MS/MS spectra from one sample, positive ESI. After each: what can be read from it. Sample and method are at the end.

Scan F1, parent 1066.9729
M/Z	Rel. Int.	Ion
1066.968	1.000	precursor
715.657	0.168	C47H87O4+
767.689	0.141	C51H91O4+
1049.945	0.126	C69H125O6+ (loss of NH3)
655.563	0.125	C43H75O4+
683.594	0.051	C45H79O4+
687.625	0.051	C45H83O4+
1031.925	0.029
741.676	0.015	C49H89O4+
657.581	0.013	C43H77O4+
713.644	0.013	C47H85O4+
317.283	0.012	C22H37O+
739.657	0.009	C49H87O4+
711.628	0.008	C47H83O4+
1063.561	0.007
685.610	0.007	C45H81O4+
-> C69H128NO6+; most likely C69H124O6 as [M+NH4]+. No structure assigned. Likely class: Glycerolipids. Retention 11.6 min.

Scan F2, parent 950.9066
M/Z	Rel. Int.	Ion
950.902	1.000	precursor
677.641	0.322	C44H85O4+
663.620	0.110
551.501	0.109	C35H67O4+
565.520	0.074	C36H69O4+
537.487	0.061	C34H65O4+
691.653	0.050
649.612	0.041	C42H81O4+
705.678	0.026	C46H89O4+
651.607	0.017
-> Precursor ion composition C60H120NO6+; no structure assigned. Retention 11.7 min.

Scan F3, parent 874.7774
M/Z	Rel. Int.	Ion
874.781	1.000	precursor
575.500	0.581	C37H67O4+
603.532	0.294	C39H71O4+
577.516	0.056	C37H69O4+
601.516	0.043	C39H69O4+
857.765	0.034	C55H101O6+ (loss of NH3)
-> C55H104NO6+; most likely C55H100O6 as [M+NH4]+. No structure assigned. Likely class: Glycerolipids. Retention 12.2 min.

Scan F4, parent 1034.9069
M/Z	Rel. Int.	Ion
1034.907	1.000	precursor
1017.883	0.295	C67H117O6+ (loss of NH3)
735.628	0.248	C49H83O4+
603.534	0.096	C39H71O4+
683.597	0.084	C45H79O4+
709.611	0.071	C47H81O4+
629.549	0.069	C41H73O4+
655.565	0.065	C43H75O4+
631.565	0.040	C41H75O4+
707.596	0.040	C47H79O4+
657.581	0.034	C43H77O4+
999.866	0.029
659.596	0.024	C43H79O4+
681.582	0.022	C45H77O4+
711.624	0.021
339.290	0.017	C21H39O3+
685.608	0.016
1031.601	0.014
679.571	0.012	C45H75O4+
653.552	0.012	C43H73O4+
397.346	0.012	C28H45O+
-> C67H120NO6+; most likely C67H116O6 as [M+NH4]+. No structure assigned. Likely class: Glycerolipids. Retention 11.0 min.

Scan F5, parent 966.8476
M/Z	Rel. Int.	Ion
966.845	1.000	precursor
949.821	0.126	C62H109O6+ (loss of NH3)
667.564	0.106	C44H75O4+
643.564	0.098	C42H75O4+
603.533	0.081	C39H71O4+
631.565	0.044	C41H75O4+
615.530	0.032
617.552	0.029	C40H73O4+
629.550	0.028	C41H73O4+
641.547	0.026	C42H73O4+
679.564	0.023	C45H75O4+
591.533	0.022	C38H71O4+
589.517	0.021	C38H69O4+
655.563	0.019	C43H75O4+
619.563	0.017	C40H75O4+
681.577	0.017	C45H77O4+
639.532	0.016	C42H71O4+
339.288	0.015	C21H39O3+
931.815	0.012	C62H107O5+ (loss of H2O + NH3)
657.580	0.012	C43H77O4+
693.577	0.012	C46H77O4+
653.546	0.010
627.531	0.010	C41H71O4+
645.577	0.009	C42H77O4+
665.548	0.006	C44H73O4+
954.852	0.006
329.284	0.006	C23H37O+
669.584	0.006	C44H77O4+
937.814	0.006
963.751	0.005
-> [M+NH4]+ of TG 59:6, C62H108O6 (rule-based lipid annotation). Retention 10.7 min.

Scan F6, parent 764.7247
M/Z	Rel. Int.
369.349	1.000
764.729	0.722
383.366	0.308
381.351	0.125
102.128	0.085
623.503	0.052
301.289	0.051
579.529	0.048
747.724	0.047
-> Unassigned. Retention 11.8 min.

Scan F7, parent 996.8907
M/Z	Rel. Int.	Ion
996.892	1.000	precursor
979.869	0.126	C64H115O6+ (loss of NH3)
697.611	0.103	C46H81O4+
673.610	0.100	C44H81O4+
659.597	0.046	C43H79O4+
709.608	0.039
645.577	0.035	C42H77O4+
619.565	0.035	C40H75O4+
641.544	0.033
687.626	0.029	C45H83O4+
591.531	0.028	C38H71O4+
669.578	0.022	C44H77O4+
627.535	0.018	C41H71O4+
683.594	0.017	C45H79O4+
961.855	0.016	C64H113O5+ (loss of H2O + NH3)
613.517	0.015	C40H69O4+
655.567	0.015	C43H75O4+
671.591	0.013
681.579	0.013	C45H77O4+
711.630	0.013	C47H83O4+
617.546	0.013
723.625	0.012	C48H83O4+
695.599	0.010	C46H79O4+
615.532	0.009	C40H71O4+
339.290	0.009	C21H39O3+
725.643	0.009	C48H85O4+
685.609	0.009	C45H81O4+
643.567	0.008	C42H75O4+
699.624	0.008	C46H83O4+
603.532	0.008	C39H71O4+
631.564	0.007	C41H75O4+
605.546	0.006
289.250	0.005
-> triacylglycerol; TG 61:5; C64H114O6; [M+NH4]+. Retention 11.1 min.

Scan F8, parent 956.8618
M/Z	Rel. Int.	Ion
956.862	1.000	precursor
657.580	0.546	C43H77O4+
605.549	0.482	C39H73O4+
939.836	0.412	C61H111O6+ (loss of NH3)
655.565	0.403	C43H75O4+
629.550	0.298	C41H73O4+
631.565	0.298	C41H75O4+
603.535	0.195	C39H71O4+
683.597	0.184	C45H79O4+
633.581	0.150	C41H77O4+
659.597	0.139	C43H79O4+
921.826	0.115	C61H109O5+ (loss of H2O + NH3)
577.520	0.095	C37H69O4+
601.520	0.084	C39H69O4+
317.284	0.083	C22H37O+
687.629	0.071	C45H83O4+
685.613	0.051	C45H81O4+
299.274	0.044	C22H35+
339.290	0.044	C21H39O3+
953.803	0.043
573.488	0.033	C37H65O4+
341.306	0.031	C21H41O3+
579.535	0.028	C37H71O4+
575.504	0.023	C37H67O4+
-> [M+NH4]+ of TG 58:4, C61H110O6 (rule-based lipid annotation). Retention 10.9 min.

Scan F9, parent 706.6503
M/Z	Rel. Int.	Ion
369.351	1.000	C27H45+
706.654	0.478	precursor
383.367	0.305	C28H47+
184.072	0.144
689.629	0.096
301.291	0.059
-> CE 21:3, C48H80O2, [M+NH4]+; cholesteryl ester by its class-specific fragments. Retention 10.9 min.

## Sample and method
Organism or sample type: Homo sapiens
Sample: time: 24 h; treatment: oleic acid 200 uM; strain: HuH-7 Lok; genotype: non-targeting shRNA control; medium: delipidated serum DMEM; method: positive mode QTOF lipidomics; material: cultured hepatoma cells
Title: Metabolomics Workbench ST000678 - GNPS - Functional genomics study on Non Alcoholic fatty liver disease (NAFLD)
Tags: Metabolomics Workbench, ST000678, MS analysis
